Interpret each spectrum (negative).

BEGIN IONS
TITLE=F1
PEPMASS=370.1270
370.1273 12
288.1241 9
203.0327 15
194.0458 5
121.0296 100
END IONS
No annotation.

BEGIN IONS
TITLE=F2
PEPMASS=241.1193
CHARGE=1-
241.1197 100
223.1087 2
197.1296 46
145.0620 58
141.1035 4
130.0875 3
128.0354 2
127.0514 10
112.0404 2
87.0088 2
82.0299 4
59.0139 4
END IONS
Level 4: C11H17N2O4-.
Peaks: 59.0139 = C2H3O2- | 82.0299 = C4H4NO- | 87.0088 = C3H3O3- | 127.0514 = C5H7N2O2- | 130.0875 = C6H12NO2- | 141.1035 = C7H13N2O- | 145.0620 = C5H9N2O3- (loss of C6H8O) | 197.1296 = C10H17N2O2- (loss of CO2) | 241.1197 = precursor

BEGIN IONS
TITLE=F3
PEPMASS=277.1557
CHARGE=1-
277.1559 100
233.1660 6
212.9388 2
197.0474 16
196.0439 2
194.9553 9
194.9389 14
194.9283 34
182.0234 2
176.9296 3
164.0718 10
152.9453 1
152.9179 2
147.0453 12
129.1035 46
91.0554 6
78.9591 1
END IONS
Likely formula C15H22N2O3 ([M-H]-, ion C15H21N2O3-). Class: Carboxylic acids and derivatives.
Structure candidates for C15H22N2O3 [M-H]-, most likely first: H-Leu-Phe-OH, CC(C)CC(N)C(=O)NC(Cc1ccccc1)C(=O)O: 30% | H-Ile-Phe, CCC(C)C(N)C(=O)NC(Cc1ccccc1)C(=O)O: 15% | CC(C)(C)C(N)C(=O)NC(Cc1ccccc1)C(=O)O: 7% | 2-(2-aminohexanoylamino)-3-phenylpropanoic acid, CCCCC(N)C(=O)NC(Cc1ccccc1)C(=O)O: 6% | 2-[(5-amino-2-methylpentanoyl)amino]-3-phenylpropanoic acid, CC(CCCN)C(=O)NC(Cc1ccccc1)C(=O)O: 3% | none of these: 39%
Peaks: 91.0554 = C7H7- | 129.1035 = C6H13N2O- | 147.0453 = C9H7O2- | 164.0718 = C9H10NO2- | 233.1660 = C14H21N2O- (loss of CO2) | 277.1559 = precursor

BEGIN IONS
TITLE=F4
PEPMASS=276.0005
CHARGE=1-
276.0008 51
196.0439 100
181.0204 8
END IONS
Likely formula C9H11NO5S2 ([M-H]-, ion C9H10NO5S2-).
Structure candidates for C9H11NO5S2 [M-H]-, most likely first: 3-(methylthio)acetaminophen sulfate, CSc1cc(NC(C)=O)ccc1OS(=O)(=O)O: 18% | none of these: 82%
Peaks: 196.0439 = C9H10NO2S- (loss of SO3) | 276.0008 = precursor

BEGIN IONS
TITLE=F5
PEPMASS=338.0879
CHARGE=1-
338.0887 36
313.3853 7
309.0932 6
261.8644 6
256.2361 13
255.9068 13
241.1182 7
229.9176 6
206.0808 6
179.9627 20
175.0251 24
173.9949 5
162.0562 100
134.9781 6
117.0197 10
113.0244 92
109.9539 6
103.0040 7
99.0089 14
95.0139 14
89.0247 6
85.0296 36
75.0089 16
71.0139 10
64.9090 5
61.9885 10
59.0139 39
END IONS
Ion formula C15H16NO8-; adduct and structure open. Class: Organooxygen compounds.
Peaks: 59.0139 = C2H3O2- | 71.0139 = C3H3O2- | 75.0089 = C2H3O3- | 85.0296 = C4H5O2- | 89.0247 = C3H5O3- | 95.0139 = C5H3O2- | 99.0089 = C4H3O3- | 103.0040 = C3H3O4- | 113.0244 = C5H5O3- | 117.0197 = C4H5O4- | 162.0562 = C9H8NO2- | 175.0251 = C6H7O6- | 338.0887 = precursor
